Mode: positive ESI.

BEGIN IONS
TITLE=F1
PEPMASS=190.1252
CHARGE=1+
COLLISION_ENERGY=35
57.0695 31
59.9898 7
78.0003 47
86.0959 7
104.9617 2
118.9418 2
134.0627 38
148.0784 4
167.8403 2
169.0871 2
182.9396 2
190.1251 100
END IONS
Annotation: Likely formula C9H19NOS ([M+H]+, ion C9H20NOS+). It comes off at 1.9 min.
Peaks:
- 57.0695 = C4H9+
- 59.9898 = CH2NS+
- 78.0003 = CH4NOS+
- 86.0959 = C5H12N+
- 134.0627 = C5H12NOS+ (loss of C4H8)
- 148.0784 = C6H14NOS+ (loss of C3H6)
- 190.1251 = precursor

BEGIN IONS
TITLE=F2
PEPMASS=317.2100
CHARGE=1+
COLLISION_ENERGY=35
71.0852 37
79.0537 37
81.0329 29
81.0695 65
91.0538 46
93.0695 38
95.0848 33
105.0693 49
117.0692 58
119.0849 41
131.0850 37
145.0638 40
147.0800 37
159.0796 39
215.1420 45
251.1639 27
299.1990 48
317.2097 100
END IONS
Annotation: The ion is C20H29O3+. Likely class: Fatty Acyls. It comes off at 1.8 min.
Candidates, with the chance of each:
- 43% Prostaglandin J2, CCCCCC(O)C=CC1C(=O)C=CC1CC=CCCCC(=O)O as [M+H-H2O]+
- 15% 7-[2-oxo-4-(3-oxooct-1-enyl)cyclopentyl]hept-5-enoic acid, CCCCCC(=O)C=CC1CC(=O)C(CC=CCCCC(=O)O)C1 as [M+H-H2O]+
- 13% CCCCC=CC=CC1=C(C=CCCCCC(=O)O)CCC1=O as [M+H]+
- 6% Prostaglandin E2, CCCCCC(O)C=CC1C(O)CC(=O)C1CC=CCCCC(=O)O as [M+H-2H2O]+
- 23% none of these
Peaks:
- 71.0852 = C5H11+
- 79.0537 = C6H7+
- 81.0329 = C5H5O+
- 81.0695 = C6H9+
- 91.0538 = C7H7+
- 93.0695 = C7H9+
- 95.0848 = C7H11+
- 105.0693 = C8H9+
- 117.0692 = C9H9+
- 119.0849 = C9H11+
- 131.0850 = C10H11+
- 145.0638 = C10H9O+
- 147.0800 = C10H11O+
- 159.0796 = C11H11O+
- 215.1420 = C15H19O+
- 299.1990 = C20H27O2+ (loss of H2O)
- 317.2097 = precursor

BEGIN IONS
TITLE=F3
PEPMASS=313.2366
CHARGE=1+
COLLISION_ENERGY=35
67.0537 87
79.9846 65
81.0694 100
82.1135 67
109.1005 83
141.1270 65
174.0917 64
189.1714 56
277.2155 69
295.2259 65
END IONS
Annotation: Likely formula C18H32O4 ([M+H]+, ion C18H33O4+). It comes off at 2.0 min.
Peaks:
- 67.0537 = C5H7+
- 81.0694 = C6H9+
- 109.1005 = C8H13+
- 141.1270 = C9H17O+
- 277.2155 = C18H29O2+ (loss of 2 H2O)
- 295.2259 = C18H31O3+ (loss of H2O)

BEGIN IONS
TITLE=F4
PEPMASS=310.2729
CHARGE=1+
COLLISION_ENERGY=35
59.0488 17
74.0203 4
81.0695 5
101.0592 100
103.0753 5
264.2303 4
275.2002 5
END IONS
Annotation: Tentative composition C19H36NO2+. It comes off at 1.8 min.
Peaks:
- 59.0488 = C3H7O+
- 81.0695 = C6H9+
- 101.0592 = C5H9O2+
- 103.0753 = C5H11O2+

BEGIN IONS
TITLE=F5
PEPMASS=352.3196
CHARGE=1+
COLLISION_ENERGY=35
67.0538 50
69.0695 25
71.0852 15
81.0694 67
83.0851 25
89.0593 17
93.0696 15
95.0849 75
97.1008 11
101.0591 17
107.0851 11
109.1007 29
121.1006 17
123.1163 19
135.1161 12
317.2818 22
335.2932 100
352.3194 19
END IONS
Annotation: The ion is C22H42NO2+. It comes off at 1.7 min.
Peaks:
- 67.0538 = C5H7+
- 69.0695 = C5H9+
- 71.0852 = C5H11+
- 81.0694 = C6H9+
- 83.0851 = C6H11+
- 93.0696 = C7H9+
- 95.0849 = C7H11+
- 97.1008 = C7H13+
- 101.0591 = C5H9O2+
- 107.0851 = C8H11+
- 109.1007 = C8H13+
- 121.1006 = C9H13+
- 123.1163 = C9H15+
- 135.1161 = C10H15+
- 317.2818 = C22H37O+ (loss of H2O + NH3)
- 335.2932 = C22H39O2+ (loss of NH3)
- 352.3194 = precursor

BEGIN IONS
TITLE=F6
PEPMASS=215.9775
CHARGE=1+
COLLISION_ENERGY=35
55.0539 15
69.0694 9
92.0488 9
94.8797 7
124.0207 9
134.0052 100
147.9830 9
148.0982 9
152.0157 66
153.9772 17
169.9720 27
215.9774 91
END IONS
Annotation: C7H5NO3S2, [M+H]+: 2-Benzothiazolesulfonic acid or an isomer (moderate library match). O=S(=O)(O)c1nc2ccccc2s1. Compound class: Organoheterocyclic compounds > Benzothiazoles. It comes off at 2.1 min.
Peaks:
- 92.0488 = C6H6N+
- 124.0207 = C6H6NS+ (loss of CO3S)
- 134.0052 = C7H4NS+ (loss of H2O3S)
- 152.0157 = C7H6NOS+ (loss of O2S)
- 153.9772 = C6H4NS2+ (loss of CH2O3)
- 169.9720 = C6H4NOS2+ (loss of CH2O2)
- 215.9774 = precursor

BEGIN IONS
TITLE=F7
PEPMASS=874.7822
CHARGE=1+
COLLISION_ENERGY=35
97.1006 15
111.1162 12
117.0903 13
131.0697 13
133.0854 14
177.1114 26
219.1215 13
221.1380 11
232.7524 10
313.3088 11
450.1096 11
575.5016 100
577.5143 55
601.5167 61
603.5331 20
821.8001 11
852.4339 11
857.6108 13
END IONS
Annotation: Likely formula C55H100O6 ([M+NH4]+, ion C55H104NO6+). Likely class: Glycerolipids. It comes off at 1.7 min.
Peaks:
- 97.1006 = C7H13+
- 111.1162 = C8H15+
- 117.0903 = C6H13O2+
- 131.0697 = C6H11O3+
- 219.1215 = C10H19O5+
- 313.3088 = C20H41O2+
- 575.5016 = C37H67O4+
- 577.5143 = C37H69O4+
- 601.5167 = C39H69O4+
- 603.5331 = C39H71O4+

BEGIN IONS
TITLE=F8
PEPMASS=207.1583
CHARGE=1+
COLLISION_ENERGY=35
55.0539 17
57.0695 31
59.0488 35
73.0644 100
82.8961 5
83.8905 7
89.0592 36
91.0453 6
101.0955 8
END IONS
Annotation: Likely formula C10H22O4 ([M+H]+, ion C10H23O4+). Likely class: Organooxygen compounds. It comes off at 1.9 min.
Candidates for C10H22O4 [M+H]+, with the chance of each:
- 23% COCC(C)OCC(C)OCC(C)O
- 5% 3-[3-(3-methoxypropoxy)propoxy]propan-1-ol, COCCCOCCCOCCCO
- 3% 1-[1-(2-methoxypropoxy)propan-2-yloxy]propan-2-ol, COC(C)COCC(C)OCC(C)O
- 69% none of these
Peaks:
- 55.0539 = C4H7+
- 57.0695 = C4H9+
- 59.0488 = C3H7O+
- 73.0644 = C4H9O+
- 89.0592 = C4H9O2+
- 101.0955 = C6H13O+

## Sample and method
Source: Homo sapiens
MS platform: Obitrap ID-X Tribrid
Decomposition stage: Fresh
Time: 2-10 days (fresh, pre-placement)
Material: tibial bone
Method: HILIC, positive ESI, metabolomics
Clinical group: deceased body donor
Dataset: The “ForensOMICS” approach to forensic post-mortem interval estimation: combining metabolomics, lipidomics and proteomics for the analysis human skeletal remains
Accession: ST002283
